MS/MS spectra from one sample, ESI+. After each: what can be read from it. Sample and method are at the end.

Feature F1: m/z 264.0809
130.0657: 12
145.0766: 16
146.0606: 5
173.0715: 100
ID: Ion C12H14N3O2S+, likely [M+H]+ of C12H13N3O2S; structure open. RT = 165 s.
Peak formulas, by exact mass: 173.0715 C10H9N2O+ (C2H5NOS lost); 146.0606 C9H8NO+ (C3H6N2OS lost); 145.0766 C9H9N2+ (C3H5NO2S lost); 130.0657 C9H8N+ (C3H6N2O2S lost)

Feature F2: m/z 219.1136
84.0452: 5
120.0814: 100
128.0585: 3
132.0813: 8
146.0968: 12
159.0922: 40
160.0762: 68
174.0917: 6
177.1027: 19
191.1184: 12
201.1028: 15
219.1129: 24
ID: Ion C12H15N2O2+, likely [M+H]+ of C12H14N2O2; structure open. Class: Carboxylic acids and derivatives. RT = 162 s.
Peak formulas, by exact mass: 219.1129 precursor; 201.1028 C12H13N2O+ (H2O lost); 191.1184 C11H15N2O+ (CO lost); 177.1027 C10H13N2O+ (C2H2O lost); 174.0917 C11H12NO+ (CH3NO lost); 160.0762 C10H10NO+ (C2H5NO lost); 159.0922 C10H11N2+ (C2H4O2 lost); 146.0968 C10H12N+ (C2H3NO2 lost); 132.0813 C9H10N+ (C3H5NO2 lost); 120.0814 C8H10N+ (C4H5NO2 lost); 84.0452 C4H6NO+ (C8H9NO lost)
Structure candidates for C12H14N2O2 [M+H]+, most likely first: Cyclo(L-Phe-Ala), CC1NC(=O)C(Cc2ccccc2)NC1=O, p=0.31; other, p=0.69

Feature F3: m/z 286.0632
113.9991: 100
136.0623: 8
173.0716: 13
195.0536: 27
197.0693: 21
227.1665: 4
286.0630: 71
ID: Ion C12H13N3NaO2S+, likely [M+Na]+ of C12H13N3O2S; structure open. RT = 165 s.
Peak formulas, by exact mass: 286.0630 precursor; 197.0693 C10H10N2NaO+ (C2H3NOS lost); 195.0536 C10H8N2NaO+ (C2H5NOS lost); 173.0716 C10H9N2O+ (C2H4NNaOS lost); 113.9991 C2H5NNaOS+ (C10H8N2O lost)

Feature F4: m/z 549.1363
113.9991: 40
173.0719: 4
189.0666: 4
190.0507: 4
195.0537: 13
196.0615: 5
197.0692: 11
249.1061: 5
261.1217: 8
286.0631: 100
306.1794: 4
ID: No confident match or formula. RT = 165 s

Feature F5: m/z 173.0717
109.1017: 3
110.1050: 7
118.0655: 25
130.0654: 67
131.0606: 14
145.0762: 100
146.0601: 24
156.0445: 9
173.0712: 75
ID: Ion formula C10H9N2O+; adduct and structure open. Co-elutes with F1, which gives this ion as a fragment: possibly formed in the source. RT = 163 s.
Peak formulas, by exact mass: 173.0712 precursor; 156.0445 C10H6NO+ (NH3 lost); 146.0601 C9H8NO+ (HCN lost); 145.0762 C9H9N2+ (CO lost); 131.0606 C8H7N2+ (C2H2O lost); 130.0654 C9H8N+ (HNCO lost); 118.0655 C8H8N+ (C2HNO lost)

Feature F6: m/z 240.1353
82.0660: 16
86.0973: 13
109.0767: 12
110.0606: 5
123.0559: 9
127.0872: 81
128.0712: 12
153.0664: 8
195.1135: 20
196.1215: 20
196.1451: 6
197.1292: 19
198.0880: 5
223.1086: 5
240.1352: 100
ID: Tentative composition C11H18N3O3+. RT = 161 s.
Peak formulas, by exact mass: 240.1352 precursor; 223.1086 C11H15N2O3+ (NH3 lost); 198.0880 C8H12N3O3+ (C3H6 lost); 197.1292 C10H17N2O2+ (HNCO lost); 196.1451 C10H18N3O+ (CO2 lost); 196.1215 C10H16N2O2+•; 195.1135 C10H15N2O2+ (CH3NO lost); 153.0664 C7H9N2O2+ (C4H9NO lost); 128.0712 C6H10NO2+ (C5H8N2O lost); 127.0872 C6H11N2O+ (C5H7NO2 lost); 123.0559 C6H7N2O+ (C5H11NO2 lost); 110.0606 C6H8NO+ (C5H10N2O2 lost); 109.0767 C6H9N2+ (C5H9NO3 lost); 86.0973 C5H12N+ (C6H6N2O3 lost); 82.0660 C5H8N+ (C6H10N2O3 lost)

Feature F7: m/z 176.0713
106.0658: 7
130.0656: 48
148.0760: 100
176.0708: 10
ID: Ion formula C10H10NO2+; adduct and structure open. RT = 167 s.
Peak formulas, by exact mass: 176.0708 precursor; 148.0760 C9H10NO+ (CO lost); 130.0656 C9H8N+ (CH2O2 lost); 106.0658 C7H8N+ (C3H2O2 lost)

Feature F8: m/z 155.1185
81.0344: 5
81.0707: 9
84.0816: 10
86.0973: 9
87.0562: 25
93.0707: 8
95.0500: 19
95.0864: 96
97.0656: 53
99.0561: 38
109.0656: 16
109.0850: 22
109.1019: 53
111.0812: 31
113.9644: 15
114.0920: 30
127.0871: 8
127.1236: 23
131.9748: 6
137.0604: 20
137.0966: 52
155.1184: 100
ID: Ion formula C8H15N2O+; adduct and structure open. RT = 161 s.
Peak formulas, by exact mass: 155.1184 precursor; 127.1236 C7H15N2+ (CO lost); 127.0871 C6H11N2O+ (C2H4 lost); 114.0920 C6H12NO+ (C2H3N lost); 111.0812 C7H11O+ (CH4N2 lost); 109.0656 C7H9O+ (CH6N2 lost); 99.0561 C4H7N2O+ (C4H8 lost); 97.0656 C6H9O+ (C2H6N2 lost); 95.0864 C7H11+ (CH4N2O lost); 95.0500 C6H7O+ (C2H8N2 lost); 93.0707 C7H9+ (CH6N2O lost); 87.0562 C3H7N2O+ (C5H8 lost); 86.0973 C5H12N+ (C3H3NO lost); 84.0816 C5H10N+ (C3H5NO lost); 81.0707 C6H9+ (C2H6N2O lost); 81.0344 C5H5O+ (C3H10N2 lost)

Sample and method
The study covers: Epicoccum, Bacillus
Instrument: Q Exactive
Preparation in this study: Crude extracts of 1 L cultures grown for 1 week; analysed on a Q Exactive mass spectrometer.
Study design: Crude extracts of fungal and bacterial strains isolated from citrus trees under high citrus greening (HLB) pressure were profiled by LC-MS. All strains inhibited Liberibacter crescens in vitro. The design has no replicated comparison groups.
Material: crude extract of culture
Time: 1 week
Project: Florida Citrus Strains crude extracts - 02212020
